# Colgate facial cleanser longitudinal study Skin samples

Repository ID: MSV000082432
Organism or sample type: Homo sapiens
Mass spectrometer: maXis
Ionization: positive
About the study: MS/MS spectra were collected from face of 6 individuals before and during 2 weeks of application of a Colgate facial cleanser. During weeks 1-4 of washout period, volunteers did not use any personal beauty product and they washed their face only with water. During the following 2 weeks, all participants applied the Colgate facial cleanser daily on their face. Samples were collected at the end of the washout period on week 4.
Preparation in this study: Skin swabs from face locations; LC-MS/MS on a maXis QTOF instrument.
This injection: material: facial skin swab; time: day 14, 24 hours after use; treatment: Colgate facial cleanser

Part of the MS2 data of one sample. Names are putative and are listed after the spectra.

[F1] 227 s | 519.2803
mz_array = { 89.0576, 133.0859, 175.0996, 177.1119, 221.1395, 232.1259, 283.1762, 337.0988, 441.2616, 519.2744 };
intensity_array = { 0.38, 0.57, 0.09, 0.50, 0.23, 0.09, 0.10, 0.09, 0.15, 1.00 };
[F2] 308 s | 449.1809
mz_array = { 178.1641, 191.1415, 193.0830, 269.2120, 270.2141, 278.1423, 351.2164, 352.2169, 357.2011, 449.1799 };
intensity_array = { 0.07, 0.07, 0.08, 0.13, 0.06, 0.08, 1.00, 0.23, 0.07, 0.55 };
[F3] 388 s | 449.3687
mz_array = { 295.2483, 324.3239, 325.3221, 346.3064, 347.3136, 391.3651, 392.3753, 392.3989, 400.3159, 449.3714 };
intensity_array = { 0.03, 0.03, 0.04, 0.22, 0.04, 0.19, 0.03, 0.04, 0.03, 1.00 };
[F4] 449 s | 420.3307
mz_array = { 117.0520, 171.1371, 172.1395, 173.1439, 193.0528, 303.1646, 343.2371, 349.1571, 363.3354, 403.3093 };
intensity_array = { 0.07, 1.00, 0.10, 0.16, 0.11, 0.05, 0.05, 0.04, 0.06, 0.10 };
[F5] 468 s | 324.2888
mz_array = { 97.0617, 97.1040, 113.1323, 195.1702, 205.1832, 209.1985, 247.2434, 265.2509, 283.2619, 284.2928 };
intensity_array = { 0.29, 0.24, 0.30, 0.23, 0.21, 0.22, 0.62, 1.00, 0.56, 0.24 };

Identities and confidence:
F1 (519.2803): Composition C25H43O11+; not identified further.
Fragment ions: 133.0859 C6H13O3+; 177.1119 C8H17O4+; 221.1395 C10H21O5+; 283.1762 C12H27O7+; 519.2744 C25H43O11+ precursor
F2 (449.1809): C18H34NaO9S+; most likely C18H34O9S as [M+Na]+. No structure assigned. Likely class: Fatty Acyls. Another ion of the same compound would help confirm this.
Fragment ions: 193.0830 C9H14NaO3+; 269.2120 C16H29O3+ (loss of C2H5NaO6S); 351.2164 C18H32NaO5+ (loss of H2O4S); 449.1799 C18H34NaO9S+ precursor
F3 (449.3687): Composition C25H50N2NaO3+; not identified further. Another ion of the same compound would help confirm this.
Fragment ions: 324.3239 C21H42NO+ (loss of C4H8NNaO2); 325.3221 C20H41N2O+ (loss of C5H9NaO2); 346.3064 C21H41NNaO+ (loss of C4H9NO2); 449.3714 C25H50N2NaO3+ precursor
F4 (420.3307): Composition C22H46NO6+; not identified further. Another ion of the same compound would help confirm this.
Fragment ions: 171.1371 C10H19O2+
F5 (324.2888): Composition C20H38NO2+; not identified further.
Fragment ions: 113.1323 C8H17+; 247.2434 C18H31+ (loss of C2H7NO2); 265.2509 C18H33O+ (loss of C2H5NO); 283.2619 C18H35O2+ (loss of C2H3N)
